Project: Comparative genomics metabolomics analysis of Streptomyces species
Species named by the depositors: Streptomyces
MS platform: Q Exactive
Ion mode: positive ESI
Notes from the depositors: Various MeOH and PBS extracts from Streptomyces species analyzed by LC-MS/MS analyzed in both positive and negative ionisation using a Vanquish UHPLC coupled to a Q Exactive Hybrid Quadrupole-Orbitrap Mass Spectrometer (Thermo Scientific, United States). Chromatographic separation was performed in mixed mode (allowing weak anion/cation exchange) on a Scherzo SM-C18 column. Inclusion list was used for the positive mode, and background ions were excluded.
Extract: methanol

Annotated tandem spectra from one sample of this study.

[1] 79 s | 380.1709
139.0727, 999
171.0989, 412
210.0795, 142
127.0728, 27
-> No annotation.

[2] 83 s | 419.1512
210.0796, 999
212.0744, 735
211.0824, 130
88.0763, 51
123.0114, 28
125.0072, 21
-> The ion is C14H31N2O8S2+. Class: Oxazinanes.
Fragment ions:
  88.0763: C4H10NO+
  210.0796: C7H16NO4S+
  212.0744: C10H14NO2S+

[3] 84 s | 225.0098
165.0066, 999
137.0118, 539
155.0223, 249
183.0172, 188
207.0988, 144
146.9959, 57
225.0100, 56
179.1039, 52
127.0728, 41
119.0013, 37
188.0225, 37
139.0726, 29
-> Tentative composition C7H10KN2O2S+.
Fragment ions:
  137.0118: C4H6KN2O+ (loss of C3H4OS)
  146.9959: C5H4KN2O+ (loss of C2H6OS)
  155.0223: C4H8KN2O2+ (loss of C3H2S)
  165.0066: C5H6KN2O2+ (loss of C2H4S)
  225.0100: C7H10KN2O2S+ precursor

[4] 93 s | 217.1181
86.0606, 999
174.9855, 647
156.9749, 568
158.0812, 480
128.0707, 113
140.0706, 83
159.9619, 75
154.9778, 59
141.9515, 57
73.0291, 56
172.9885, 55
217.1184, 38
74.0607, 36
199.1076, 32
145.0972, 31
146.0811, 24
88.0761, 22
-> The ion is C9H17N2O4+. Class: Carboxylic acids and derivatives.
Fragment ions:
  73.0291: C3H5O2+
  86.0606: C4H8NO+
  128.0707: C6H10NO2+ (loss of C3H7NO2)
  140.0706: C7H10NO2+ (loss of C2H7NO2)
  158.0812: C7H12NO3+ (loss of C2H5NO)
  217.1184: C9H17N2O4+ precursor

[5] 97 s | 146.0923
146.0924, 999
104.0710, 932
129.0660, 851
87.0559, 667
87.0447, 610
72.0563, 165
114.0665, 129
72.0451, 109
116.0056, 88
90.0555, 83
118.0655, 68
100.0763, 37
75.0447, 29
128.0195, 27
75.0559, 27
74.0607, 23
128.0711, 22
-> C5H12N3O2+; most likely C5H11N3O2 as [M+H]+. No structure assigned. Class: Carboxylic acids and derivatives.
Fragment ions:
  72.0451: C3H6NO+ (loss of C2H6N2O)
  87.0447: C4H7O2+ (loss of CH5N3)
  87.0559: C3H7N2O+ (loss of C2H5NO)
  90.0555: C3H8NO2+ (loss of C2H4N2)
  104.0710: C4H10NO2+ (loss of CH2N2)
  114.0665: C4H8N3O+ (loss of CH4O)
  129.0660: C5H9N2O2+ (loss of NH3)
  146.0924: C5H12N3O2+ precursor

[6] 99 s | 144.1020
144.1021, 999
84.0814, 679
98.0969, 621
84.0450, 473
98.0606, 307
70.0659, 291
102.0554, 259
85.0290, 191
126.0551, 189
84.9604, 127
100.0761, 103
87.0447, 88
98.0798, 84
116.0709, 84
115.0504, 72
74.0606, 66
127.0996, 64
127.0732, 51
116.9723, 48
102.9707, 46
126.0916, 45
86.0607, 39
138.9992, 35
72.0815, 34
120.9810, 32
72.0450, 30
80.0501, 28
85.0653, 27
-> The ion is C7H14NO2+.
Fragment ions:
  70.0659: C4H8N+ (loss of C3H6O2)
  72.0450: C3H6NO+ (loss of C4H8O)
  72.0815: C4H10N+ (loss of C3H4O2)
  74.0606: C3H8NO+ (loss of C4H6O)
  80.0501: C5H6N+ (loss of C2H8O2)
  84.0450: C4H6NO+ (loss of C3H8O)
  84.0814: C5H10N+ (loss of C2H4O2)
  85.0290: C4H5O2+ (loss of C3H9N)
  86.0607: C4H8NO+ (loss of C3H6O)
  87.0447: C4H7O2+ (loss of C3H7N)
  98.0606: C5H8NO+ (loss of C2H6O)
  98.0969: C6H12N+ (loss of CH2O2)
  100.0761: C5H10NO+ (loss of C2H4O)
  102.0554: C4H8NO2+ (loss of C3H6)
  116.0709: C5H10NO2+ (loss of C2H4)
  126.0916: C7H12NO+ (loss of H2O)
  144.1021: C7H14NO2+ precursor

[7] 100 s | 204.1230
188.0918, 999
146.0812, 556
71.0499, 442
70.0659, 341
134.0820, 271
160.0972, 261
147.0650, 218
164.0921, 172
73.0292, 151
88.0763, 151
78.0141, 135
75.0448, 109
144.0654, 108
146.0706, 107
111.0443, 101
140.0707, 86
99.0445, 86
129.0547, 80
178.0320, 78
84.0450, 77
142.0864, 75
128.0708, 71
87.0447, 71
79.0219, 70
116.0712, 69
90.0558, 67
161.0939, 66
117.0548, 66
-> The ion is C9H18NO4+.
Fragment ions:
  70.0659: C4H8N+
  71.0499: C4H7O+
  73.0292: C3H5O2+
  75.0448: C3H7O2+
  84.0450: C4H6NO+
  87.0447: C4H7O2+
  88.0763: C4H10NO+
  90.0558: C3H8NO2+
  99.0445: C5H7O2+
  111.0443: C6H7O2+ (loss of C3H11NO2)
  116.0712: C5H10NO2+ (loss of C4H8O2)
  117.0548: C5H9O3+ (loss of C4H9NO)
  128.0708: C6H10NO2+ (loss of C3H8O2)
  129.0547: C6H9O3+ (loss of C3H9NO)
  134.0820: C5H12NO3+ (loss of C4H6O)
  140.0707: C7H10NO2+ (loss of C2H8O2)
  142.0864: C7H12NO2+ (loss of C2H6O2)
  144.0654: C6H10NO3+ (loss of C3H8O)
  146.0812: C6H12NO3+ (loss of C3H6O)
  147.0650: C6H11O4+ (loss of C3H7N)
  160.0972: C7H14NO3+ (loss of C2H4O)
  164.0921: C6H14NO4+ (loss of C3H4)
  188.0918: C8H14NO4+ (loss of CH4)

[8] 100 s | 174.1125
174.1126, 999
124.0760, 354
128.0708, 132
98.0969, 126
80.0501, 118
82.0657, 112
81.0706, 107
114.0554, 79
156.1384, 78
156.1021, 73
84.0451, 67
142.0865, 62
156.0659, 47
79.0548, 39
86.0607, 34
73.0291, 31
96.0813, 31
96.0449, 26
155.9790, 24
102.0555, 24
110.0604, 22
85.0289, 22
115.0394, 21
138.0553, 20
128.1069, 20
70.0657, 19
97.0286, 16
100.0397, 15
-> C8H16NO3+; most likely C8H15NO3 as [M+H]+. No structure assigned.
Fragment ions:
  70.0657: C4H8N+
  73.0291: C3H5O2+
  79.0548: C6H7+ (loss of C2H9NO3)
  80.0501: C5H6N+ (loss of C3H10O3)
  81.0706: C6H9+ (loss of C2H7NO3)
  82.0657: C5H8N+ (loss of C3H8O3)
  84.0451: C4H6NO+ (loss of C4H10O2)
  85.0289: C4H5O2+ (loss of C4H11NO)
  86.0607: C4H8NO+ (loss of C4H8O2)
  96.0449: C5H6NO+ (loss of C3H10O2)
  96.0813: C6H10N+ (loss of C2H6O3)
  97.0286: C5H5O2+ (loss of C3H11NO)
  98.0969: C6H12N+ (loss of C2H4O3)
  100.0397: C4H6NO2+ (loss of C4H10O)
  102.0555: C4H8NO2+ (loss of C4H8O)
  110.0604: C6H8NO+ (loss of C2H8O2)
  114.0554: C5H8NO2+ (loss of C3H8O)
  115.0394: C5H7O3+ (loss of C3H9N)
  124.0760: C7H10NO+ (loss of CH6O2)
  128.0708: C6H10NO2+ (loss of C2H6O)
  128.1069: C7H14NO+ (loss of CH2O2)
  142.0865: C7H12NO2+ (loss of CH4O)
  156.1021: C8H14NO2+ (loss of H2O)
  174.1126: C8H16NO3+ precursor

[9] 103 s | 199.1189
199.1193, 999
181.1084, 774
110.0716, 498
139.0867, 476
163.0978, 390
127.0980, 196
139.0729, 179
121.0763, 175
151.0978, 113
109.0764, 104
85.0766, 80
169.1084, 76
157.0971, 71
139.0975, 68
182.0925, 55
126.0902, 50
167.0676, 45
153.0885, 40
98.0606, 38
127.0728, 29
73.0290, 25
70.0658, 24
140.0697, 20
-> The ion is C8H15N4O2+.
Fragment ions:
  85.0766: C4H9N2+
  98.0606: C5H8NO+
  109.0764: C6H9N2+ (loss of C2H6N2O2)
  110.0716: C5H8N3+ (loss of C3H7NO2)
  121.0763: C7H9N2+ (loss of CH6N2O2)
  127.0980: C5H11N4+ (loss of C3H4O2)
  139.0867: C7H11N2O+ (loss of CH4N2O)
  139.0975: C6H11N4+ (loss of C2H4O2)
  151.0978: C7H11N4+ (loss of CH4O2)
  157.0971: C7H13N2O2+ (loss of CH2N2)
  163.0978: C8H11N4+ (loss of 2 H2O)
  169.1084: C7H13N4O+ (loss of CH2O)
  181.1084: C8H13N4O+ (loss of H2O)
  182.0925: C8H12N3O2+ (loss of NH3)
  199.1193: C8H15N4O2+ precursor

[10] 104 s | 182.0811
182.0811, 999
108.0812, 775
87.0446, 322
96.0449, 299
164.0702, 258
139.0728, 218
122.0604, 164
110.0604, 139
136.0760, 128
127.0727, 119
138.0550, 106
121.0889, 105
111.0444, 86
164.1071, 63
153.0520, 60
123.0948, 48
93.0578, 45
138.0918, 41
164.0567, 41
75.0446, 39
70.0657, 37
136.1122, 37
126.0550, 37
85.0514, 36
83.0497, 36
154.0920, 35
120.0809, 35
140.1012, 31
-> The ion is C9H12NO3+.
Fragment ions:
  70.0657: C4H8N+
  75.0446: C3H7O2+
  83.0497: C5H7O+ (loss of C4H5NO2)
  87.0446: C4H7O2+ (loss of C5H5NO)
  96.0449: C5H6NO+ (loss of C4H6O2)
  108.0812: C7H10N+ (loss of C2H2O3)
  110.0604: C6H8NO+ (loss of C3H4O2)
  111.0444: C6H7O2+ (loss of C3H5NO)
  120.0809: C8H10N+ (loss of CH2O3)
  121.0889: C8H11N+•
  122.0604: C7H8NO+ (loss of C2H4O2)
  126.0550: C6H8NO2+ (loss of C3H4O)
  136.0760: C8H10NO+ (loss of CH2O2)
  138.0550: C7H8NO2+ (loss of C2H4O)
  138.0918: C8H12NO+ (loss of CO2)
  164.0702: C9H10NO2+ (loss of H2O)
  182.0811: C9H12NO3+ precursor

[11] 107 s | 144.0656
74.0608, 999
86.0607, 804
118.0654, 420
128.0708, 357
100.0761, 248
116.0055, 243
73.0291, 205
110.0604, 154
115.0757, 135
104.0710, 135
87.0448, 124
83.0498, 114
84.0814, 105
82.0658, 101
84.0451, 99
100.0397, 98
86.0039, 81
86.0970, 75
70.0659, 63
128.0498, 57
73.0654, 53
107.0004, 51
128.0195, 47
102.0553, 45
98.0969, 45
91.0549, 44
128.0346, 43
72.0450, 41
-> The ion is C6H10NO3+.
Fragment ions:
  70.0659: C4H8N+ (loss of C2H2O3)
  72.0450: C3H6NO+ (loss of C3H4O2)
  73.0291: C3H5O2+ (loss of C3H5NO)
  73.0654: C4H9O+ (loss of C2HNO2)
  74.0608: C3H8NO+ (loss of C3H2O2)
  82.0658: C5H8N+ (loss of CH2O3)
  83.0498: C5H7O+ (loss of CH3NO2)
  84.0451: C4H6NO+ (loss of C2H4O2)
  86.0607: C4H8NO+ (loss of C2H2O2)
  87.0448: C4H7O2+ (loss of C2H3NO)
  100.0397: C4H6NO2+ (loss of C2H4O)
  100.0761: C5H10NO+ (loss of CO2)
  102.0553: C4H8NO2+ (loss of C2H2O)
  128.0346: C5H6NO3+ (loss of CH4)

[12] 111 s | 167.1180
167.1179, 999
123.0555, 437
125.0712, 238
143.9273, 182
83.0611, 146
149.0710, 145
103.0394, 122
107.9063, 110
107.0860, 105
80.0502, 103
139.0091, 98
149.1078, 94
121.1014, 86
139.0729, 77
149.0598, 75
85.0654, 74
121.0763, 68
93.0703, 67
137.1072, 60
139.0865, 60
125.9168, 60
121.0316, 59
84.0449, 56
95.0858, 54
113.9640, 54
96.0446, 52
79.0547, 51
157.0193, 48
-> C9H15N2O+; most likely C9H14N2O as [M+H]+. No structure assigned.
Fragment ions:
  79.0547: C6H7+ (loss of C3H8N2O)
  80.0502: C5H6N+ (loss of C4H9NO)
  83.0611: C4H7N2+ (loss of C5H8O)
  84.0449: C4H6NO+ (loss of C5H9N)
  85.0654: C5H9O+ (loss of C4H6N2)
  93.0703: C7H9+ (loss of C2H6N2O)
  95.0858: C7H11+ (loss of C2H4N2O)
  96.0446: C5H6NO+ (loss of C4H9N)
  107.0860: C8H11+ (loss of CH4N2O)
  121.0763: C7H9N2+ (loss of C2H6O)
  123.0555: C6H7N2O+ (loss of C3H8)
  125.0712: C6H9N2O+ (loss of C3H6)
  137.1072: C8H13N2+ (loss of CH2O)
  139.0865: C7H11N2O+ (loss of C2H4)
  149.1078: C9H13N2+ (loss of H2O)
  167.1179: C9H15N2O+ precursor
Ranked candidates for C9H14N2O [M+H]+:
  3-Isobutyl-2-methoxypyrazine, COc1nccnc1CC(C)C 0.47
  1,2-diazaspiro[4.6]undec-2-en-6-one, O=C1CCCCCC12CC=NN2 0.09
  something else 0.44

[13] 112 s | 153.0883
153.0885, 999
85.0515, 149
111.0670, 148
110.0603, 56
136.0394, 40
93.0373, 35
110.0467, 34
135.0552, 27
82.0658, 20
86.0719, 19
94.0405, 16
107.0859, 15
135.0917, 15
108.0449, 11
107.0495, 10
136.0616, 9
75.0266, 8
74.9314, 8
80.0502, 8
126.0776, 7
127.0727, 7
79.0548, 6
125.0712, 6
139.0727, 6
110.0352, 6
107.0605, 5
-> The ion is C5H9N6+.
Fragment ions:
  86.0719: C3H8N3+ (loss of C2HN3)
  111.0670: C4H7N4+ (loss of CH2N2)
  135.0552: C5H5N5+•
  136.0616: C5H6N5+ (loss of NH3)
  153.0885: C5H9N6+ precursor
Ranked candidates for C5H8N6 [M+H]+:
  6-(ethylideneamino)-1,3,5-triazine-2,4-diamine, CC=Nc1nc(N)nc(N)n1 0.07
  6-(aziridin-1-yl)-1,3,5-triazine-2,4-diamine, Nc1nc(N)nc(N2CC2)n1 0.06
  4-imino-7,8-dihydro-6H-imidazo[1,2-a][1,3,5]triazin-2-amine, N=c1nc(N)nc2n1CCN2 0.05
  something else 0.82

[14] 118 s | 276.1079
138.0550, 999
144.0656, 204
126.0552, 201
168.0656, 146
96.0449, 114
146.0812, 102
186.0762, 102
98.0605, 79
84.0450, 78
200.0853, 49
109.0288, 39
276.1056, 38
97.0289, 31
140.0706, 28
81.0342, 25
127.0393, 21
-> The ion is C11H18NO7+. Class: Organooxygen compounds.
Fragment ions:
  84.0450: C4H6NO+
  96.0449: C5H6NO+
  98.0605: C5H8NO+
  126.0552: C6H8NO2+
  138.0550: C7H8NO2+
  144.0656: C6H10NO3+
  146.0812: C6H12NO3+
  168.0656: C8H10NO3+
  186.0762: C8H12NO4+ (loss of C3H6O3)
  276.1056: C11H18NO7+ precursor

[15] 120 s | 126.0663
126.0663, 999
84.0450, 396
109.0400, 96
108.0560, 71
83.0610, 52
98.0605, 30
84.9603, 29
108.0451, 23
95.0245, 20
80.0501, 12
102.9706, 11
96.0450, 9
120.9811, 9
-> C5H8N3O+; most likely C5H7N3O as [M+H]+. No structure assigned. Class: Diazines.
Fragment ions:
  83.0610: C4H7N2+ (loss of HNCO)
  84.0450: C4H6NO+ (loss of CH2N2)
  95.0245: C4H3N2O+ (loss of CH5N)
  108.0560: C5H6N3+ (loss of H2O)
  109.0400: C5H5N2O+ (loss of NH3)
  126.0663: C5H8N3O+ precursor
Ranked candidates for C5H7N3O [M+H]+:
  1-Methylcytosine, Cn1ccc(N)nc1=O 0.17
  3-Methylcytosine, Cn1c(N)ccnc1=O 0.10
  2-amino-1-methylpyrimidin-4-one, Cn1ccc(=O)nc1N 0.10
  2-amino-4-hydroxy-6-methylpyrimidine, Cc1cc(O)nc(N)n1 0.07
  something else 0.56

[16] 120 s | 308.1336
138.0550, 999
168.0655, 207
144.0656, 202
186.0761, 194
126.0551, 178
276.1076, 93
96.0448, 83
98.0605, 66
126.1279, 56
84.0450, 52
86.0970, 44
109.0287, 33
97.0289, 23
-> C12H22NO8+; most likely C12H21NO8 as [M+H]+. No structure assigned. Class: Organooxygen compounds.
Fragment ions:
  84.0450: C4H6NO+
  86.0970: C5H12N+
  96.0448: C5H6NO+
  98.0605: C5H8NO+
  126.0551: C6H8NO2+
  126.1279: C8H16N+
  138.0550: C7H8NO2+
  144.0656: C6H10NO3+
  168.0655: C8H10NO3+
  186.0761: C8H12NO4+
  276.1076: C11H18NO7+ (loss of CH4O)
Ranked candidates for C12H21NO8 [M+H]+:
  COC1OC(CO)C(O)C(OC(C)C(=O)O)C1NC(C)=O 0.47
  something else 0.53

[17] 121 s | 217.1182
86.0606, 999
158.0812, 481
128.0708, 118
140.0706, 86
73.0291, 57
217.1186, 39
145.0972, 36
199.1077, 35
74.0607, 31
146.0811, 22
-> C9H17N2O4+; most likely C9H16N2O4 as [M+H]+. No structure assigned.
Fragment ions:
  73.0291: C3H5O2+
  86.0606: C4H8NO+
  128.0708: C6H10NO2+ (loss of C3H7NO2)
  140.0706: C7H10NO2+ (loss of C2H7NO2)
  158.0812: C7H12NO3+ (loss of C2H5NO)
  217.1186: C9H17N2O4+ precursor

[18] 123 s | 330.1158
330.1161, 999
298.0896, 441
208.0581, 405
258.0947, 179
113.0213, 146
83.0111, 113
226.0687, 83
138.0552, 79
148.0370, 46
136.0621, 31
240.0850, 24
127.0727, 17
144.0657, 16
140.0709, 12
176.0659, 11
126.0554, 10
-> C12H21NNaO8+; most likely C12H21NO8 as [M+Na]+. No structure assigned. Class: Organooxygen compounds.
Fragment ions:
  83.0111: C2H4NaO2+
  113.0213: C3H6NaO3+
  138.0552: C7H8NO2+
  148.0370: C6H7NNaO2+
  208.0581: C8H11NNaO4+
  226.0687: C8H13NNaO5+
  240.0850: C9H15NNaO5+ (loss of C3H6O3)
  258.0947: C9H17NNaO6+ (loss of C3H4O2)
  298.0896: C11H17NNaO7+ (loss of CH4O)
  330.1161: C12H21NNaO8+ precursor
Ranked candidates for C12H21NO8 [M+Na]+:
  COC1OC(CO)C(O)C(OC(C)C(=O)O)C1NC(C)=O 0.49
  something else 0.51

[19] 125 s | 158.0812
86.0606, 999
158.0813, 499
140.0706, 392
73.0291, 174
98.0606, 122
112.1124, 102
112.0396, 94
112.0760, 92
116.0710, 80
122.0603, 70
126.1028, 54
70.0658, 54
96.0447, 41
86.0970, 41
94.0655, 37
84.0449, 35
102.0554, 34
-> The ion is C7H12NO3+. Possibly formed in the source.
Fragment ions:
  70.0658: C4H8N+ (loss of C3H4O3)
  73.0291: C3H5O2+ (loss of C4H7NO)
  86.0606: C4H8NO+ (loss of C3H4O2)
  86.0970: C5H12N+ (loss of C2O3)
  96.0447: C5H6NO+ (loss of C2H6O2)
  98.0606: C5H8NO+ (loss of C2H4O2)
  112.0396: C5H6NO2+ (loss of C2H6O)
  112.0760: C6H10NO+ (loss of CH2O2)
  116.0710: C5H10NO2+ (loss of C2H2O)
  122.0603: C7H8NO+ (loss of 2 H2O)
  140.0706: C7H10NO2+ (loss of H2O)
  158.0813: C7H12NO3+ precursor

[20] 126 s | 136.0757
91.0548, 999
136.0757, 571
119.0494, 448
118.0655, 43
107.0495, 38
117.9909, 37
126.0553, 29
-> The ion is C8H10NO+. Possibly formed in the source.
Fragment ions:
  91.0548: C7H7+ (loss of CH3NO)
  118.0655: C8H8N+ (loss of H2O)
  119.0494: C8H7O+ (loss of NH3)
  136.0757: C8H10NO+ precursor

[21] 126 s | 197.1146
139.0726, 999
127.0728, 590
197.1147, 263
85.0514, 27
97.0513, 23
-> C7H13N6O+; most likely C7H12N6O as [M+H]+. No structure assigned.
Ranked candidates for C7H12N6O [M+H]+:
  CC(=O)CCNc1nc(N)nc(N)n1 (in silico) 0.19
  2-N-(prop-2-enoxymethyl)-1,3,5-triazine-2,4,6-triamine, C=CCOCNc1nc(N)nc(N)n1 0.14
  something else 0.67

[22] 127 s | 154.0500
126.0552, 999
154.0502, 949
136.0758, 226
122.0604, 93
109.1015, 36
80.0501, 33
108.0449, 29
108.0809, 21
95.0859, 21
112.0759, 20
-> C7H8NO3+; most likely C7H7NO3 as [M+H]+. No structure assigned.
Fragment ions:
  126.0552: C6H8NO2+ (loss of CO)
  154.0502: C7H8NO3+ precursor
